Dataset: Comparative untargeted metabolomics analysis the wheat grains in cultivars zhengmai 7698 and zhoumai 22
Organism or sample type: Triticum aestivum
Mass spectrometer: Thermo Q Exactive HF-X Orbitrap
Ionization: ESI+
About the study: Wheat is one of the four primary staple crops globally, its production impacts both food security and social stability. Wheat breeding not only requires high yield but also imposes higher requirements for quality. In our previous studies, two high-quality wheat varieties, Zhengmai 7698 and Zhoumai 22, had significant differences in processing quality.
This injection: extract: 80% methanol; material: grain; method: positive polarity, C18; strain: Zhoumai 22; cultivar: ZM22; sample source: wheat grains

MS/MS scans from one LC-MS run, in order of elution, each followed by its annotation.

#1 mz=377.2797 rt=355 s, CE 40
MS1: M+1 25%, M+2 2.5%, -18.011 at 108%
67.0549 8.12 <C5H7+>
70.0658 8.91 <C4H8N+>
72.0814 23.73 <C4H10N+>
79.0547 6.34 <C6H7+>
81.0705 5.88 <C6H9+>
93.0703 7.76 <C7H9+>
129.0699 8.69 <C10H9+>
145.0649 20.48 <C10H9O+>
147.0804 19.71 <C10H11O+>
159.0806 10.08 <C11H11O+>
173.0960 9.81 <C12H13O+>
175.0754 19.10 <C11H11O2+>
183.0806 7.45 <C13H11O+ loss of C9H26N2O2>
201.0911 30.15 <C13H13O2+ loss of C9H24N2O>
214.8951 7.88
215.1071 6.27
243.1746 6.41 <C17H23O+ loss of C5H14N2O2>
271.1693 19.46
342.2427 27.05 <C22H32NO2+ loss of H2O + NH3>
359.2691 100.00 <C22H35N2O2+ loss of H2O>
360.2728 8.97
377.2789 59.62 <precursor>
Interpretation: The ion is C22H37N2O3+. (p = 0.99)

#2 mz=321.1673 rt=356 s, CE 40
55.0550 5.99 <C4H7+>
67.0549 6.17 <C5H7+>
69.0705 8.26 <C5H9+>
79.0547 5.22 <C6H7+>
81.0705 19.70 <C6H9+>
93.0703 9.07 <C7H9+>
95.0495 13.21 <C6H7O+>
95.0860 14.45 <C7H11+>
105.0703 6.25 <C8H9+>
107.0858 8.94 <C8H11+>
109.0651 27.44 <C7H9O+>
109.1016 12.76 <C8H13+>
111.0806 7.79 <C7H11O+>
119.0856 6.52 <C9H11+>
121.1015 8.94 <C9H13+>
123.1169 9.95 <C9H15+ loss of C7H11NaO5>
125.0599 6.19 <C7H9O2+ loss of C9H17NaO3>
135.1166 5.98 <C10H15+ loss of C6H11NaO5>
215.1452 6.51
289.1414 6.03 <C15H22NaO4+ loss of CH4O>
303.2314 16.67
321.1676 100.00 <precursor>
Interpretation: C16H26NaO5+; most likely C16H26O5 as [M+Na]+. No structure assigned. (p = 0.95)

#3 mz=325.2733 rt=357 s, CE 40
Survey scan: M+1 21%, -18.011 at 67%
55.0550 20.96 <C4H7+>
57.0706 12.13 <C4H9+>
67.0549 15.12 <C5H7+>
69.0705 45.02 <C5H9+>
81.0704 54.79 <C6H9+>
83.0861 29.10 <C6H11+>
93.0703 43.70 <C7H9+>
95.0495 33.67 <C6H7O+>
95.0859 37.82 <C7H11+>
97.1015 10.75 <C7H13+>
107.0859 23.60 <C8H11+>
109.0651 21.19 <C7H9O+>
109.1015 28.30 <C8H13+>
111.0807 14.99 <C7H11O+>
121.1012 22.06 <C9H13+>
123.1171 23.63 <C9H15+>
127.0754 19.87 <C7H11O2+ loss of C13H26O>
135.1169 15.56 <C10H15+ loss of C10H22O3>
149.1326 16.35 <C11H17+ loss of C9H20O3>
289.2526 13.39
307.2628 23.67
325.2727 100.00 <precursor>
Interpretation: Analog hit: FA 18:2 | [M+H]+ | delta +44.0262 | +C2H4O. Ion C20H37O3+, neutral C20H36O3. The link is tentative.

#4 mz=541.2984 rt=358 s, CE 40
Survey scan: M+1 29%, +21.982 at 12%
64.9779 0.98
81.0701 0.67 <C6H9+>
95.0859 0.51 <C7H11+>
111.0805 1.04 <C7H11O+>
185.0420 1.91 <C6H10NaO5+>
203.0530 1.03 <C6H12NaO6+>
300.9747 0.70
309.2046 1.15 <C16H30NaO4+>
337.2352 0.58 <C18H34NaO4+>
361.2364 4.26 <C20H34NaO4+ loss of C6H12O6>
379.2456 8.23 <C20H36NaO5+ loss of C6H10O5>
380.2475 0.52
397.2576 1.47 <C20H38NaO6+ loss of C6H8O4>
439.2671 1.10 <C22H40NaO7+ loss of C4H6O3>
461.2865 0.88
479.2977 6.42 <C25H44NaO7+ loss of CH2O3>
481.2746 1.25
523.2845 1.81
541.2986 100.00 <precursor>
Interpretation: C26H46NaO10+; most likely C26H46O10 as [M+Na]+. No structure assigned. (p = 0.98)

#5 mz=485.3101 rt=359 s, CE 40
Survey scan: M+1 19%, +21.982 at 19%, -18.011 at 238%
64.9782 17.20
67.0550 14.94 <C5H7+>
69.0706 21.85 <C5H9+>
79.0549 14.32 <C6H7+>
81.0704 52.34 <C6H9+>
93.0703 30.08 <C7H9+>
95.0496 87.26 <C6H7O+>
95.0859 27.83 <C7H11+>
105.0702 15.37 <C8H9+>
107.0861 28.00 <C8H11+>
109.0651 100.00 <C7H9O+>
109.1016 20.01 <C8H13+>
111.0809 16.85 <C7H11O+>
121.1009 25.56 <C9H13+>
123.1172 16.64 <C9H15+>
135.0806 22.62 <C9H11O+>
135.1171 16.93 <C10H15+>
145.1012 14.22 <C11H13+>
214.8753 73.49
287.2374 18.18 <C20H31O+ loss of C6H14O7>
305.2473 63.62
323.2580 24.95 <C20H35O3+ loss of C6H10O5>
Interpretation: The ion is C26H45O8+. (p = 0.98)

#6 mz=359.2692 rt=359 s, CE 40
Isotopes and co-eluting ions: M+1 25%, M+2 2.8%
67.0550 7.86 <C5H7+>
70.0658 8.72 <C4H8N+>
72.0814 18.24 <C4H10N+>
81.0706 4.76 <C6H9+>
117.0699 4.72 <C9H9+>
129.0700 8.11 <C10H9+>
145.0648 18.87 <C10H9O+>
147.0805 16.97 <C10H11O+>
155.0854 6.40 <C12H11+>
159.0805 10.52 <C11H11O+>
173.0964 8.25 <C12H13O+ loss of C10H22N2O>
175.0755 15.93 <C11H11O2+ loss of C11H24N2>
183.0806 6.60 <C13H11O+ loss of C9H24N2O>
201.0912 25.90 <C13H13O2+ loss of C9H22N2>
206.1177 4.88 <C12H16NO2+ loss of C10H19N>
215.1066 5.78 <C14H15O2+ loss of C8H20N2>
243.1744 5.80 <C17H23O+ loss of C5H12N2O>
253.1586 4.28
271.1691 20.70 <C18H23O2+ loss of C4H12N2>
288.1960 4.30 <C18H26NO2+ loss of C4H9N>
342.2427 40.14 <C22H32NO2+ loss of NH3>
359.2690 100.00 <precursor>
Interpretation: Best ion formula, uncertain: C22H35N2O2+. (p = 0.76)

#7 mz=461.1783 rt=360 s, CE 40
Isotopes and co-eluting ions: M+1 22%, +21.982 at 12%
55.0548 1.10 <C4H7+>
56.9654 1.19
64.9782 5.72
67.0549 1.12 <C5H7+>
97.1017 1.28 <C7H13+>
117.0334 1.51 <C8H5O+>
145.0284 13.70 <C9H5O2+>
149.0601 1.59 <C9H9O2+>
177.0547 26.98 <C10H9O3+>
251.0916 27.44 <C13H15O5+>
252.0952 1.62
267.1198 1.57
273.0735 7.58 <C13H14NaO5+ loss of C9H16O4>
300.9551 2.86
355.2149 4.64
381.1489 1.89
415.2414 1.22
429.2291 1.57
430.2161 1.26
443.2490 1.84
461.1774 100.00 <precursor>
Interpretation: C22H30NaO9+; most likely C22H30O9 as [M+Na]+. No structure assigned. (p = 0.95)

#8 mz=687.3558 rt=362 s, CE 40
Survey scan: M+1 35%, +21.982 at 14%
109.0650 1.22 <C7H9O+>
185.0433 3.14 <C6H10NaO5+>
203.0523 3.55 <C6H12NaO6+>
215.9193 8.07
227.0544 1.15
255.0844 0.99 <C10H16NaO6+>
300.9522 2.02
345.2408 2.81 <C20H34NaO3+>
363.2524 3.48 <C20H36NaO4+>
405.2607 1.68
445.2932 8.12 <C25H42NaO5+>
446.2973 1.13
455.2611 1.27
463.3039 0.91 <C25H44NaO6+>
507.2925 14.21 <C26H44NaO8+ loss of C6H12O6>
508.2985 2.09
525.3016 5.14
585.3237 1.35
625.3510 3.58
627.3237 0.91
643.7718 0.89
687.3557 100.00 <precursor>
Interpretation: C32H56NaO14+; most likely C32H56O14 as [M+Na]+. No structure assigned. (p = 0.92)

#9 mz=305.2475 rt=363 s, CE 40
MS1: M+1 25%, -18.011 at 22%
55.0550 11.00 <C4H7+>
67.0549 8.65 <C5H7+>
69.0706 20.37 <C5H9+>
79.0548 9.17 <C6H7+>
81.0705 34.35 <C6H9+>
93.0704 32.13 <C7H9+>
95.0496 52.49 <C6H7O+>
95.0860 22.39 <C7H11+>
105.0702 9.42 <C8H9+>
107.0859 16.06 <C8H11+ loss of C12H22O2>
109.0651 98.29 <C7H9O+ loss of C13H24O>
109.1015 16.61 <C8H13+ loss of C12H20O2>
119.0857 9.31 <C9H11+ loss of C11H22O2>
121.1014 12.43 <C9H13+ loss of C11H20O2>
123.1171 10.25 <C9H15+ loss of C11H18O2>
135.0804 8.28 <C9H11O+ loss of C11H22O>
147.1169 8.76 <C11H15+ loss of C9H18O2>
209.1904 10.73 <C14H25O+ loss of C6H8O>
287.1624 15.03
287.2363 13.15
288.2322 26.93
305.2491 100.00 <precursor>
Interpretation: The ion is C20H33O2+. (p = 0.99)

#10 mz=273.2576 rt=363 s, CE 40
55.0550 13.46 <C4H7+>
67.0550 15.99 <C5H7+>
69.0706 31.86 <C5H9+>
81.0705 32.32 <C6H9+ loss of C14H24>
93.0704 25.49 <C7H9+ loss of C13H24>
95.0861 32.50 <C7H11+ loss of C13H22>
105.0703 22.25 <C8H9+ loss of C12H24>
107.0859 32.40 <C8H11+ loss of C12H22>
109.1015 20.72 <C8H13+ loss of C12H20>
119.0858 22.57 <C9H11+ loss of C11H22>
121.1015 21.83 <C9H13+ loss of C11H20>
123.1171 14.29 <C9H15+ loss of C11H18>
133.1015 17.13 <C10H13+ loss of C10H20>
135.1168 26.32 <C10H15+ loss of C10H18>
145.1014 13.29 <C11H13+ loss of C9H20>
147.1167 22.38 <C11H15+ loss of C9H18>
149.1326 14.95 <C11H17+ loss of C9H16>
161.1328 15.25 <C12H17+ loss of C8H16>
217.1434 19.71
241.0745 18.01
259.0854 30.10
273.2574 100.00 <precursor>
Interpretation: The ion is C20H33+. (p = 1.00)

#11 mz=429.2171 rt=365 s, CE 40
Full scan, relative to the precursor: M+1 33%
312.1348 1.32
313.1337 0.85 <C21H17N2O+ loss of C6H12O2>
326.1543 0.85 <C23H20NO+ loss of C4H9NO2>
327.1492 16.60 <C22H19N2O+ loss of C5H10O2>
328.1520 1.33
341.1649 10.25 <C23H21N2O+ loss of C4H8O2>
342.1714 1.09
355.1430 1.17
371.1384 1.20
385.1561 1.00 <C24H21N2O3+ loss of C3H8>
386.1737 0.97
397.2606 0.84
399.1712 1.29 <C25H23N2O3+ loss of C2H6>
400.1767 1.79
401.1854 0.94
413.1848 1.26
414.1927 0.91
429.2163 100.00 <precursor>
Interpretation: C27H29N2O3+; most likely C27H28N2O3 as [M+H]+. No structure assigned. Likely class: Benzopyrans. (p = 0.94).
Chance of each structure for C27H28N2O3 [M+H]+: CCN=c1cc2oc3cc(NCC)c(C)cc3c(-c3ccccc3C(=O)OC)c-2cc1C: 0.48 | CCN=c1cc2oc3cc(NCC)ccc3c(-c3ccccc3C(=O)OCC)c-2cc1C: 0.06 | other: 0.46

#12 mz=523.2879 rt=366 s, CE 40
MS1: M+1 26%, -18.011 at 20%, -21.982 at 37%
58.9611 2.44
64.9782 4.19
81.0703 1.04 <C6H9+>
93.0700 1.18 <C7H9+>
95.0493 1.02 <C6H7O+>
108.0897 0.82
121.1013 1.08 <C9H13+>
184.0728 1.09
185.0430 1.25 <C6H10NaO5+>
203.0538 1.16 <C6H12NaO6+>
289.0533 1.18 <C9H14NaO9+>
300.9607 2.81
343.2248 15.91 <C20H32NaO3+ loss of C6H12O6>
361.2357 5.71 <C20H34NaO4+ loss of C6H10O5>
390.0642 0.88
453.5428 0.75
473.2480 0.89
479.1688 0.95
523.2884 100.00 <precursor>
Interpretation: C26H44NaO9+; most likely C26H44O9 as [M+Na]+. No structure assigned. (p = 0.94)

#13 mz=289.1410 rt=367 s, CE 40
55.0550 12.18 <C4H7+>
69.0706 21.47 <C5H9+>
81.0704 36.18 <C6H9+>
90.9771 43.73
91.0548 14.84 <C7H7+ loss of C8H15NaO4>
93.0703 100.00 <C7H9+ loss of C8H13NaO4>
95.0496 22.27 <C6H7O+ loss of C9H15NaO3>
95.0860 29.83 <C7H11+ loss of C8H11NaO4>
105.0702 15.22 <C8H9+ loss of C7H13NaO4>
107.0859 24.91 <C8H11+ loss of C7H11NaO4>
109.1016 18.04 <C8H13+ loss of C7H9NaO4>
119.0858 15.83 <C9H11+ loss of C6H11NaO4>
121.1013 22.94 <C9H13+ loss of C6H9NaO4>
123.1170 14.07 <C9H15+ loss of C6H7NaO4>
133.1014 10.87 <C10H13+ loss of C5H9NaO4>
135.1170 10.44 <C10H15+ loss of C5H7NaO4>
147.1167 11.76 <C11H15+ loss of C4H7NaO4>
149.1325 13.54 <C11H17+ loss of C4H5NaO4>
159.1171 10.14 <C12H15+ loss of C3H7NaO4>
220.9347 26.49
271.2419 20.09
289.1410 50.63 <precursor>
Interpretation: C15H22NaO4+; most likely C15H22O4 as [M+Na]+. No structure assigned. (p = 0.93)

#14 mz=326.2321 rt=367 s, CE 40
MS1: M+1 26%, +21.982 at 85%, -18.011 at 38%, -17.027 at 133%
55.0549 5.40 <C4H7+>
67.0547 7.35 <C5H7+>
69.0704 9.47 <C5H9+>
79.0546 8.65 <C6H7+>
81.0705 12.40 <C6H9+>
86.0970 60.64 <C5H12N+>
91.0545 5.10 <C7H7+>
93.0705 15.71 <C7H9+>
95.0858 9.57 <C7H11+>
105.0701 5.39 <C8H9+>
107.0859 10.97 <C8H11+>
132.1019 38.94 <C6H14NO2+ loss of C12H18O2>
133.1015 9.33 <C10H13+ loss of C8H19NO4>
135.1168 9.64 <C10H15+ loss of C8H17NO4>
137.0597 8.43
149.1325 6.00 <C11H17+ loss of C7H15NO4>
177.1272 6.74 <C12H17O+ loss of C6H15NO3>
262.2165 5.79 <C17H28NO+ loss of CH2O2 + H2O>
280.2271 7.06 <C17H30NO2+ loss of CH2O2>
300.9623 5.28
308.2213 13.20
326.2349 100.00 <precursor>
Interpretation: Level 3: related to the [M+H]+ ion of JA-L-Ile, CCC=CCC1C(=O)CCC1CC(=O)NC(C(=O)O)C(C)CC, with +H2 (+2.0157 Da). Formula C18H31NO4, [M+H]+. The scaffold is a hypothesis.

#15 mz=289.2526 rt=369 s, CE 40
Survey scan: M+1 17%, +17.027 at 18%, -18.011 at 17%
55.0550 9.44 <C4H7+>
67.0549 8.87 <C5H7+>
69.0706 17.72 <C5H9+>
81.0704 26.76 <C6H9+>
90.9771 36.94
91.0547 9.78 <C7H7+ loss of C13H26O>
93.0703 52.44 <C7H9+ loss of C13H24O>
95.0496 44.95 <C6H7O+ loss of C14H26>
95.0860 21.72 <C7H11+ loss of C13H22O>
105.0703 10.61 <C8H9+ loss of C12H24O>
107.0859 16.78 <C8H11+ loss of C12H22O>
109.0649 8.52 <C7H9O+ loss of C13H24>
109.1016 15.65 <C8H13+ loss of C12H20O>
119.0857 11.22 <C9H11+ loss of C11H22O>
121.1014 16.26 <C9H13+ loss of C11H20O>
123.1169 9.79 <C9H15+ loss of C11H18O>
147.1170 9.39 <C11H15+ loss of C9H18O>
149.1324 9.20 <C11H17+ loss of C9H16O>
220.9348 22.19
228.2325 11.99
271.2421 10.99 <C20H31+ loss of H2O>
289.2524 100.00 <precursor>
Interpretation: The ion is C20H33O+. Likely class: Prenol lipids. (p = 1.00)

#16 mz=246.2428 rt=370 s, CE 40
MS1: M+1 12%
57.0706 4.21 <C4H9+ loss of C10H23NO2>
70.0658 6.03
71.0862 0.95 <C5H11+ loss of C9H21NO2>
84.9600 0.85
85.1016 0.62 <C6H13+ loss of C8H19NO2>
88.0762 10.30
102.0917 3.01
106.0865 6.36
158.9278 0.87
202.2163 0.75 <C12H28NO+ loss of C2H4O>
216.8127 0.62
216.8392 0.63
228.2322 5.33 <C14H30NO+ loss of H2O>
232.9278 0.90
246.2424 100.00 <precursor>
Interpretation: The ion is C14H32NO2+. (p = 1.00)

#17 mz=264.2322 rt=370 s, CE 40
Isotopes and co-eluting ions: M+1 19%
55.0548 0.69 <C4H7+>
57.0707 8.76 <C4H9+>
59.0499 5.62 <C3H7O+>
69.0706 1.54 <C5H9+ loss of C12H21NO>
71.0862 9.61 <C5H11+ loss of C12H19NO>
81.0704 0.96 <C6H9+ loss of C11H21NO>
84.9601 0.71
93.0702 0.54 <C7H9+ loss of C10H21NO>
94.0656 4.17 <C6H8N+ loss of C11H22O>
95.0857 0.79 <C7H11+ loss of C10H19NO>
98.9754 0.61
107.0855 0.52 <C8H11+ loss of C9H19NO>
108.0807 0.60 <C7H10N+ loss of C10H20O>
122.0714 0.91
251.0957 0.81
264.2321 100.00 <precursor>
Interpretation: The ion is C17H30NO+. (p = 0.95)

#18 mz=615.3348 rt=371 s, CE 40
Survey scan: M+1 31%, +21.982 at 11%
81.0702 1.01 <C6H9+>
185.0435 1.21 <C6H10NaO5+>
203.0532 0.93 <C6H12NaO6+>
245.0632 6.77 <C8H14NaO7+>
289.0532 16.14 <C9H14NaO9+>
300.9440 1.23
300.9840 1.39
349.2712 4.57 <C20H38NaO3+>
367.2827 5.11 <C20H40NaO4+>
511.3286 1.23 <C28H47O8+ loss of CH5NaO4>
529.3373 4.28 <C26H50NaO9+ loss of C3H2O3>
553.3351 1.63 <C28H50NaO9+ loss of CH2O3>
571.3456 15.52 <C28H52NaO10+ loss of CO2>
572.3527 1.07
597.3233 5.99
615.3360 100.00 <precursor>
Interpretation: C29H52NaO12+; most likely C29H52O12 as [M+Na]+. No structure assigned. (p = 0.91)

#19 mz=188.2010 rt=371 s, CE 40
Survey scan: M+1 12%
57.0707 42.70 <C4H9+ loss of C7H17NO>
58.0659 72.75 <C3H8N+ loss of C8H18O>
71.0862 41.58 <C5H11+ loss of C6H15NO>
76.0763 100.00 <C3H10NO+ loss of C8H16>
188.2011 79.10 <precursor>
Interpretation: C11H26NO+; most likely C11H25NO as [M+H]+. No structure assigned. (p = 1.00)

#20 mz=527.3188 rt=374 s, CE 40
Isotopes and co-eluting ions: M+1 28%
64.9781 0.58
145.0608 1.80
146.0642 0.52
185.0419 2.65 <C6H10NaO5+>
203.0525 2.39 <C6H12NaO6+>
227.0524 0.56 <C8H12NaO6+>
300.9525 0.85
300.9917 0.52
347.2558 5.29 <C20H36NaO3+ loss of C6H12O6>
365.1067 0.58
365.2668 3.32 <C20H38NaO4+ loss of C6H10O5>
465.3180 2.58
509.3083 1.22 <C26H46NaO8+ loss of H2O>
527.3190 100.00 <precursor>
Interpretation: C26H48NaO9+; most likely C26H48O9 as [M+Na]+. No structure assigned. (p = 0.94)

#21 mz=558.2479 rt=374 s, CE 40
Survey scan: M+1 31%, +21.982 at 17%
57.0707 10.84 <C4H9+>
58.9612 5.25
64.9781 10.83
70.0296 12.00 <C3H4NO+>
84.0449 5.37 <C4H6NO+>
130.0501 8.16 <C5H8NO3+>
145.0607 100.00 <C5H9N2O3+>
195.0477 29.30
218.1303 4.56
219.1387 5.90 <C14H19O2+>
221.0641 9.21
251.1102 32.32 <C6H15N6O5+>
274.1031 24.15 <C19H13FN+>
277.1260 7.33 <C8H17N6O5+>
294.1503 12.24
300.9550 7.29
341.1171 9.28
397.1795 30.10
526.2227 28.56 <C25H29FN7O5+ loss of CH4O>
Interpretation: Ion C26H33FN7O6+; neutral C26H32FN7O6, RDBE 14; structure open.

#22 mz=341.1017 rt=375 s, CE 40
69.0704 6.87 <C5H9+>
81.0704 11.12 <C6H9+>
93.0701 7.04 <C7H9+>
95.0860 9.37 <C7H11+>
109.0651 21.06 <C7H9O+>
109.1019 8.08
121.1013 7.99
220.0517 11.31 <C15H8O2+•>
235.0754 25.83 <C16H11O2+ loss of C3H6O4>
237.0549 6.92 <C15H9O3+ loss of C4H8O3>
252.0783 6.68
257.0787 6.87
263.0706 26.78 <C17H11O3+ loss of C2H6O3>
264.0762 9.31
265.0502 14.40 <C16H9O4+ loss of C3H8O2>
280.0721 14.66
295.0960 37.48
308.0668 13.02
323.0912 100.00 <C19H15O5+ loss of H2O>
323.2583 12.84
324.0933 11.12
341.0995 16.14 <precursor>
Interpretation: C19H17O6+; most likely C19H16O6 as [M+H]+. No structure assigned. (p = 0.96)

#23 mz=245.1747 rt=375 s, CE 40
55.0551 13.07 <C4H7+ loss of C9H18O4>
67.0549 14.62 <C5H7+ loss of C8H18O4>
69.0705 35.68 <C5H9+ loss of C8H16O4>
79.0546 11.40 <C6H7+ loss of C7H18O4>
81.0705 16.54 <C6H9+ loss of C7H16O4>
83.0861 12.64 <C6H11+ loss of C7H14O4>
84.9603 10.27
93.0702 24.59 <C7H9+ loss of C6H16O4>
95.0861 20.11 <C7H11+ loss of C6H14O4>
97.0652 19.44 <C6H9O+ loss of C7H16O3>
105.0702 11.79 <C8H9+ loss of C5H16O4>
107.0860 23.21 <C8H11+ loss of C5H14O4>
109.1014 9.93 <C8H13+ loss of C5H12O4>
119.0857 12.89 <C9H11+ loss of C4H14O4>
121.1013 10.74 <C9H13+ loss of C4H12O4>
133.1015 9.53 <C10H13+ loss of C3H12O4>
135.1169 54.70 <C10H15+ loss of C3H10O4>
145.1015 9.02 <C11H13+ loss of C2H12O4>
153.1274 42.95 <C10H17O+ loss of C3H8O3>
163.1115 14.32 <C11H15O+ loss of C2H10O3>
171.0047 20.09
231.1593 100.00 <C12H23O4+ loss of CH2>
Interpretation: C13H25O4+; most likely C13H24O4 as [M+H]+. No structure assigned. (p = 0.95).
Chance of each structure for C13H24O4 [M+H]+: Dimethyl undecanedioate, COC(=O)CCCCCCCCCC(=O)OC: 0.14 | 12-methoxy-12-oxododecanoic acid, COC(=O)CCCCCCCCCCC(=O)O: 0.04 | other: 0.82

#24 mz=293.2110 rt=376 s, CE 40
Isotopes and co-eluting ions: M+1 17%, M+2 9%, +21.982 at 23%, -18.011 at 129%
55.0550 16.47 <C4H7+>
67.0550 23.36 <C5H7+>
69.0706 19.48 <C5H9+>
79.0549 17.97 <C6H7+>
81.0705 39.90 <C6H9+>
83.0860 10.67 <C6H11+>
91.0546 11.21 <C7H7+>
93.0704 23.99 <C7H9+>
95.0497 13.67 <C6H7O+ loss of C12H22O2>
95.0860 34.67 <C7H11+ loss of C11H18O3>
97.0653 9.56 <C6H9O+ loss of C12H20O2>
105.0702 15.46 <C8H9+ loss of C10H20O3>
107.0859 23.35 <C8H11+ loss of C10H18O3>
109.0649 9.03 <C7H9O+ loss of C11H20O2>
109.1015 15.64 <C8H13+ loss of C10H16O3>
119.0859 14.48 <C9H11+ loss of C9H18O3>
121.1014 14.32 <C9H13+ loss of C9H16O3>
133.1013 12.44 <C10H13+ loss of C8H16O3>
151.1122 12.67 <C10H15O+ loss of C8H14O2>
262.0735 14.85
275.2006 56.60 <C18H27O2+ loss of H2O>
293.2104 100.00 <precursor>
Interpretation: The ion is C18H29O3+. (p = 1.00)

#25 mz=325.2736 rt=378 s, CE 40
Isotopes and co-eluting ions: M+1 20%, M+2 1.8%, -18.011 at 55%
55.0550 16.64 <C4H7+>
57.0707 12.30 <C4H9+>
67.0550 12.93 <C5H7+>
69.0706 44.97 <C5H9+>
81.0705 48.27 <C6H9+>
83.0861 30.91 <C6H11+>
93.0704 40.19 <C7H9+>
95.0497 33.91 <C6H7O+>
95.0860 37.96 <C7H11+>
107.0860 27.00 <C8H11+>
109.0652 18.05 <C7H9O+>
109.1016 27.66 <C8H13+>
111.0809 15.17 <C7H11O+>
121.1015 24.82 <C9H13+>
123.1170 21.41 <C9H15+>
127.0756 15.32
135.1172 13.73 <C10H15+ loss of C10H22O3>
149.1326 15.71 <C11H17+ loss of C9H20O3>
215.2722 11.60
289.2531 15.30 <C20H33O+ loss of 2 H2O>
307.2631 21.06
325.2733 100.00 <precursor>
Interpretation: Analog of FA 20:3;O2; mass difference -13.9793, +H2 -O. That gives C20H36O3 ([M+H]+). Most simply a carbonyl reduced to CH2, position undetermined. Treat the relationship as a lead only.
